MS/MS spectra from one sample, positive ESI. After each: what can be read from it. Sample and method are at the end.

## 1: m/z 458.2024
83.0493 41 <C5H7O+>; 87.0442 58 <C4H7O2+>; 89.0599 212 <C4H9O2+>; 99.0441 62 <C5H7O2+>; 103.0391 70 <C4H7O3+>; 115.0755 1000 <C6H11O2+>; 117.0547 153 <C5H9O3+>; 127.0755 265 <C7H11O2+>; 133.0861 187 <C6H13O3+>; 257.1173 40; 285.1126 38; 299.1284 47 <C18H19O4+>; 303.1235 38; 317.1393 55 <C18H21O5+>; 327.1234 49 <C19H19O5+>; 331.1550 45 <C19H23O5+>; 345.1343 72 <C19H21O6+>; 359.1495 60 <C20H23O6+ (loss of CH9NO4)>; 363.1449 72 <C19H23O7+ (loss of C2H9NO3)>; 373.1290 43 <C20H21O7+ (loss of CH11NO3)>; 377.1606 75 <C20H25O7+ (loss of CH7NO3)>; 387.1396 43; 390.2645 51; 391.1387 72 <C20H23O8+ (loss of CH9NO2)>; 395.1734 49; 405.1516 101; 409.1523 44; 423.1653 115 <C21H27O9+ (loss of H2O + NH3)>
What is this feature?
C21H32NO10+; most likely C21H28O10 as [M+NH4]+. No structure assigned. Retention 5.5 min.

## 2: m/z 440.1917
239.1077 207 <C16H15O2+>; 253.1231 219; 257.1166 208 <C16H17O3+>; 271.1329 244 <C17H19O3+>; 281.1173 240 <C18H17O3+>; 295.1328 211 <C19H19O3+>; 299.1283 346 <C18H19O4+>; 299.1647 203 <C19H23O3+>; 313.1438 348 <C19H21O4+>; 317.1392 200 <C18H21O5+>; 327.1229 395 <C19H19O5+>; 327.1599 203 <C20H23O4+>; 331.1549 254 <C19H23O5+>; 341.1383 379 <C20H21O5+ (loss of CH9NO4)>; 341.1755 320; 345.1334 372 <C19H21O6+ (loss of C2H9NO3)>; 359.1491 679 <C20H23O6+ (loss of CH7NO3)>; 359.1869 267; 363.1447 256 <C19H23O7+ (loss of C2H7NO2)>; 369.1731 220; 373.1282 270 <C20H21O7+ (loss of CH9NO2)>; 377.1600 455 <C20H25O7+ (loss of CH5NO2)>; 387.1433 634 <C21H23O7+ (loss of 2 H2O + NH3)>; 387.1820 465; 391.1379 274; 405.1545 1000 <C21H25O8+ (loss of H2O + NH3)>; 405.1938 430; 423.1635 615
What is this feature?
C21H30NO9+; most likely C21H26O9 as [M+NH4]+. No structure assigned. Retention 5.5 min.

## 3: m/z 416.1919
81.0701 118 <C6H9+>; 109.0649 90 <C7H9O+>; 111.0442 160 <C6H7O2+>; 121.0649 75 <C8H9O+>; 127.0754 60 <C7H11O2+>; 135.0441 56 <C8H7O2+>; 137.0598 296 <C8H9O2+>; 149.0598 120 <C9H9O2+>; 153.0548 73 <C8H9O3+>; 155.0704 525 <C8H11O3+>; 167.0705 257 <C9H11O3+>; 177.0547 72 <C10H9O3+>; 195.0653 386 <C10H11O4+>; 213.0756 201 <C10H13O5+>; 227.0913 309 <C11H15O5+>; 245.1020 1000 <C11H17O6+>; 275.1276 54 <C16H19O4+>; 303.1227 69 <C17H19O5+>; 317.1385 55 <C18H21O5+ (loss of CH9NO4)>; 321.1332 72 <C17H21O6+ (loss of C2H9NO3)>; 331.1175 49 <C18H19O6+ (loss of CH11NO3)>; 335.1488 87 <C18H23O6+ (loss of CH7NO3)>; 349.1282 75 <C18H21O7+ (loss of CH9NO2)>; 353.1594 65 <C18H25O7+ (loss of CH5NO2)>; 363.1433 106 <C19H23O7+ (loss of 2 H2O + NH3)>; 367.1386 51 <C18H23O8+ (loss of CH7NO)>; 381.1539 156 <C19H25O8+ (loss of H2O + NH3)>; 399.1667 85
Annotation?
C19H30NO9+; most likely C19H26O9 as [M+NH4]+. No structure assigned. Retention 5.5 min.

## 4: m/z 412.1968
117.0547 258 <C5H9O3+>; 199.0965 217 <C10H15O4+>; 211.1123 155 <C15H15O+>; 229.1226 163 <C15H17O2+>; 243.1384 183 <C16H19O2+>; 253.1229 145 <C17H17O2+>; 257.1539 147 <C17H21O2+>; 271.1331 260 <C17H19O3+>; 285.1487 265 <C18H21O3+>; 289.1435 188 <C17H21O4+>; 299.1282 249 <C18H19O4+>; 303.1232 149 <C17H19O5+>; 303.1593 205 <C18H23O4+>; 313.1438 345 <C19H21O4+ (loss of CH9NO4)>; 317.1388 267 <C18H21O5+ (loss of C2H9NO3)>; 331.1176 148 <C18H19O6+ (loss of C2H11NO2)>; 331.1543 533 <C19H23O5+ (loss of CH7NO3)>; 335.1489 184 <C18H23O6+ (loss of C2H7NO2)>; 341.1386 182 <C20H21O5+ (loss of H9NO3)>; 345.1340 187 <C19H21O6+ (loss of CH9NO2)>; 349.1279 178 <C18H21O7+ (loss of C2H9NO)>; 349.1653 378 <C19H25O6+ (loss of CH5NO2)>; 359.1491 640 <C20H23O6+ (loss of 2 H2O + NH3)>; 363.1445 192 <C19H23O7+ (loss of CH7NO)>; 377.1216 248; 377.1600 1000 <C20H25O7+ (loss of H2O + NH3)>; 395.1313 191; 395.1707 556 <C20H27O8+ (loss of NH3)>
Identity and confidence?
C20H30NO8+; most likely C20H26O8 as [M+NH4]+. No structure assigned. Retention 5.5 min.

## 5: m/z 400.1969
89.0598 271 <C4H9O2+>; 103.0391 416 <C4H7O3+>; 117.0547 1000 <C5H9O3+>; 133.0861 186 <C6H13O3+>; 231.1019 202; 233.1176 194 <C14H17O3+>; 241.1230 202 <C16H17O2+>; 245.1176 214; 259.1338 277 <C16H19O3+>; 273.1491 259 <C17H21O3+>; 287.1286 338 <C17H19O4+>; 291.1236 198 <C16H19O5+>; 301.1443 366 <C18H21O4+ (loss of CH9NO4)>; 305.1027 185 <C16H17O6+ (loss of C3H13NO2)>; 305.1392 350 <C17H21O5+ (loss of C2H9NO3)>; 319.1182 205 <C17H19O6+ (loss of C2H11NO2)>; 319.1549 583 <C18H23O5+ (loss of CH7NO3)>; 329.1391 211 <C19H21O5+ (loss of H9NO3)>; 333.1342 259 <C18H21O6+ (loss of CH9NO2)>; 337.1284 232 <C17H21O7+ (loss of C2H9NO)>; 337.1657 341 <C18H25O6+ (loss of CH5NO2)>; 347.1497 563 <C19H23O6+ (loss of 2 H2O + NH3)>; 347.1870 352; 351.1450 273 <C18H23O7+ (loss of CH7NO)>; 365.1224 299; 365.1607 894 <C19H25O7+ (loss of H2O + NH3)>; 383.1329 206; 383.1714 383 <C19H27O8+ (loss of NH3)>
Identity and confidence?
C19H30NO8+; most likely C19H26O8 as [M+NH4]+. No structure assigned. Retention 5.5 min.

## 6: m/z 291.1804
79.0545 181 <C6H7+>; 83.0493 89 <C5H7O+>; 85.0286 235 <C4H5O2+>; 93.0700 258 <C7H9+>; 95.0856 82 <C7H11+>; 97.0649 250 <C6H9O+>; 99.0441 105 <C5H7O2+>; 101.0598 228 <C5H9O2+>; 103.0391 65 <C4H7O3+>; 105.0700 157 <C8H9+>; 107.0856 1000 <C8H11+>; 111.0441 252 <C6H7O2+>; 113.0598 256 <C6H9O2+>; 115.0391 87 <C5H7O3+>; 121.1013 484 <C9H13+>; 125.0598 82 <C7H9O2+>; 125.0962 97 <C8H13O+>; 129.0547 255 <C6H9O3+>; 131.0856 154 <C10H11+>; 139.1118 632 <C9H15O+>; 147.0652 68 <C6H11O4+>; 149.0963 914 <C10H13O+>; 159.0654 278 <C7H11O4+>; 167.1068 871; 171.0654 113; 201.1121 68 <C10H17O4+ (loss of C4H10O2)>; 223.1330 87 <C13H19O3+ (loss of CH8O3)>; 241.1437 137 <C13H21O4+ (loss of CH6O2)>
Annotation?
C14H27O6+; most likely C14H26O6 as [M+H]+. No structure assigned. Retention 5.5 min.

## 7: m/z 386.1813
203.1068 165 <C13H15O2+>; 213.0914 144; 217.1224 198 <C14H17O2+>; 227.1071 184 <C15H15O2+>; 229.1230 147 <C15H17O2+>; 231.1020 192; 231.1377 162 <C15H19O2+>; 245.1174 313 <C15H17O3+>; 259.1331 299 <C16H19O3+>; 263.1278 208 <C15H19O4+>; 273.1123 349 <C16H17O4+>; 277.1434 208 <C16H21O4+>; 287.1279 278 <C17H19O4+ (loss of CH9NO4)>; 291.1227 400 <C16H19O5+ (loss of C2H9NO3)>; 301.1072 160 <C17H17O5+ (loss of CH11NO3)>; 305.1385 554 <C17H21O5+ (loss of CH7NO3)>; 305.1745 183; 309.1331 211 <C16H21O6+ (loss of C2H7NO2)>; 315.1225 152 <C18H19O5+ (loss of H9NO3)>; 319.1175 303 <C17H19O6+ (loss of CH9NO2)>; 323.1490 436 <C17H23O6+ (loss of CH5NO2)>; 333.1331 484 <C18H21O6+ (loss of 2 H2O + NH3)>; 333.1700 261; 337.1280 302 <C17H21O7+ (loss of CH7NO)>; 351.1439 1000 <C18H23O7+ (loss of H2O + NH3)>; 351.1815 268; 369.1541 490 <C18H25O8+ (loss of NH3)>; 386.1848 146 <C18H28NO8+ precursor>
Which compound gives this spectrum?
C18H28NO8+; most likely C18H24O8 as [M+NH4]+. No structure assigned. Retention 5.6 min.

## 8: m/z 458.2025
89.0599 282 <C4H9O2+>; 103.0391 1000 <C4H7O3+>; 117.0547 714 <C5H9O3+>; 133.0861 360 <C6H13O3+>; 141.0912 441 <C8H13O2+>; 145.0860 841 <C7H13O3+>; 257.1174 277; 285.1122 270; 299.1279 403 <C18H19O4+>; 303.1228 305; 313.1436 268 <C19H21O4+>; 317.1387 372 <C18H21O5+>; 327.1227 296 <C19H19O5+>; 331.1173 272 <C18H19O6+>; 331.1543 292 <C19H23O5+>; 345.1333 544 <C19H21O6+>; 359.1489 398 <C20H23O6+ (loss of CH9NO4)>; 363.1438 481 <C19H23O7+ (loss of C2H9NO3)>; 373.1277 336 <C20H21O7+ (loss of CH11NO3)>; 377.1593 585 <C20H25O7+ (loss of CH7NO3)>; 387.1432 311 <C21H23O7+ (loss of H9NO3)>; 391.1377 441; 395.1739 311; 405.1539 634 <C21H25O8+ (loss of 2 H2O + NH3)>; 405.1935 311; 409.1513 362; 423.1648 909 <C21H27O9+ (loss of H2O + NH3)>; 441.1801 271
What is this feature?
C21H32NO10+; most likely C21H28O10 as [M+NH4]+. No structure assigned. Retention 5.6 min.

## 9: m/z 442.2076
85.0650 258 <C5H9O+>; 89.0599 466 <C4H9O2+>; 95.0493 146 <C6H7O+>; 123.0441 377 <C7H7O2+>; 127.0755 665 <C7H11O2+>; 133.0860 549 <C6H13O3+>; 155.0704 495 <C8H11O3+>; 155.1066 178 <C9H15O2+>; 173.0814 474 <C8H13O4+>; 187.0968 1000 <C9H15O4+>; 287.1286 134; 301.1442 149 <C18H21O4+>; 315.1231 129 <C18H19O5+>; 329.1391 209 <C19H21O5+>; 343.1551 177 <C20H23O5+ (loss of CH9NO4)>; 347.1131 127 <C18H19O7+ (loss of C3H13NO2)>; 347.1502 188 <C19H23O6+ (loss of C2H9NO3)>; 357.1341 121 <C20H21O6+ (loss of CH11NO3)>; 361.1281 147 <C19H21O7+ (loss of C2H11NO2)>; 361.1657 247 <C20H25O6+ (loss of CH7NO3)>; 371.1496 125 <C21H23O6+ (loss of H9NO3)>; 375.1451 165 <C20H23O7+ (loss of CH9NO2)>; 379.1775 158; 389.1609 312 <C21H25O7+ (loss of 2 H2O + NH3)>; 393.1559 145 <C20H25O8+ (loss of CH7NO)>; 407.1313 188; 407.1716 443 <C21H27O8+ (loss of H2O + NH3)>; 425.1887 183
What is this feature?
C21H32NO9+; most likely C21H28O9 as [M+NH4]+. No structure assigned. Retention 5.6 min.

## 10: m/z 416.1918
89.0598 219 <C4H9O2+>; 215.1072 258 <C14H15O2+>; 229.1224 252; 233.1174 263 <C14H17O3+>; 243.1021 231; 257.1178 307 <C16H17O3+>; 261.1124 287; 275.1281 343 <C16H19O4+>; 285.1123 271 <C17H17O4+>; 289.1075 279 <C16H17O5+>; 289.1437 254 <C17H21O4+>; 293.1388 263 <C16H21O5+>; 303.1229 477 <C17H19O5+>; 307.1177 220 <C16H19O6+>; 317.1385 370 <C18H21O5+ (loss of CH9NO4)>; 321.1335 581 <C17H21O6+ (loss of C2H9NO3)>; 331.1179 327 <C18H19O6+ (loss of CH11NO3)>; 335.1491 587 <C18H23O6+ (loss of CH7NO3)>; 339.1438 307 <C17H23O7+ (loss of C2H7NO2)>; 345.1328 211 <C19H21O6+ (loss of H9NO3)>; 345.1703 208; 349.1284 506 <C18H21O7+ (loss of CH9NO2)>; 353.1599 503 <C18H25O7+ (loss of CH5NO2)>; 363.1435 614 <C19H23O7+ (loss of 2 H2O + NH3)>; 363.1817 341; 367.1394 448 <C18H23O8+ (loss of CH7NO)>; 381.1545 1000 <C19H25O8+ (loss of H2O + NH3)>; 399.1659 335 <C19H27O9+ (loss of NH3)>
What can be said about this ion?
C19H30NO9+; most likely C19H26O9 as [M+NH4]+. No structure assigned. Retention 5.6 min.

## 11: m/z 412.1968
211.1125 132 <C15H15O+>; 215.1071 138 <C14H15O2+>; 229.1227 180 <C15H17O2+>; 243.1382 155 <C16H19O2+>; 253.1231 150 <C17H17O2+>; 257.1175 166; 271.1330 257 <C17H19O3+>; 285.1125 132 <C17H17O4+>; 285.1487 267 <C18H21O3+>; 289.1435 177 <C17H21O4+>; 299.1279 260 <C18H19O4+>; 303.1232 132 <C17H19O5+>; 303.1593 207 <C18H23O4+>; 313.1437 323 <C19H21O4+ (loss of CH9NO4)>; 317.1388 298 <C18H21O5+ (loss of C2H9NO3)>; 331.1543 527 <C19H23O5+ (loss of CH7NO3)>; 335.1494 172 <C18H23O6+ (loss of C2H7NO2)>; 341.1388 216 <C20H21O5+ (loss of H9NO3)>; 345.1338 206 <C19H21O6+ (loss of CH9NO2)>; 349.1277 156 <C18H21O7+ (loss of C2H9NO)>; 349.1653 371 <C19H25O6+ (loss of CH5NO2)>; 359.1490 562 <C20H23O6+ (loss of 2 H2O + NH3)>; 359.1868 133; 363.1448 200 <C19H23O7+ (loss of CH7NO)>; 377.1215 227; 377.1598 1000 <C20H25O7+ (loss of H2O + NH3)>; 395.1312 158; 395.1707 600 <C20H27O8+ (loss of NH3)>
What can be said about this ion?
C20H30NO8+; most likely C20H26O8 as [M+NH4]+. No structure assigned. Retention 5.6 min.

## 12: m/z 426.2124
99.0441 226 <C5H7O2+>; 243.1382 234 <C16H19O2+>; 271.1330 242; 285.1124 264; 285.1487 294 <C18H21O3+>; 299.1280 246 <C18H19O4+>; 299.1642 266 <C19H23O3+>; 313.1072 237 <C18H17O5+>; 313.1438 352 <C19H21O4+>; 317.1387 285 <C18H21O5+>; 327.1596 419 <C20H23O4+ (loss of CH9NO4)>; 331.1175 353 <C18H19O6+ (loss of C3H13NO2)>; 331.1550 386 <C19H23O5+ (loss of C2H9NO3)>; 345.1330 475 <C19H21O6+ (loss of C2H11NO2)>; 345.1705 551 <C20H25O5+ (loss of CH7NO3)>; 349.1287 239 <C18H21O7+ (loss of C3H11NO)>; 355.1541 238 <C21H23O5+ (loss of H9NO3)>; 359.1500 266 <C20H23O6+ (loss of CH9NO2)>; 363.1438 522 <C19H23O7+ (loss of C2H9NO)>; 363.1818 274; 373.1267 287; 373.1652 727 <C21H25O6+ (loss of 2 H2O + NH3)>; 377.1230 244; 390.2646 260; 391.1376 783; 391.1766 1000 <C21H27O7+ (loss of H2O + NH3)>; 409.1485 482; 409.1870 449 <C21H29O8+ (loss of NH3)>
Annotation?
The ion is C21H32NO8+. Retention 5.6 min.

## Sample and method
Source given for the study: Ocean Environmental Samples
Mass spectrometer: Q Exactive
This injection: method: Q Exactive
Project: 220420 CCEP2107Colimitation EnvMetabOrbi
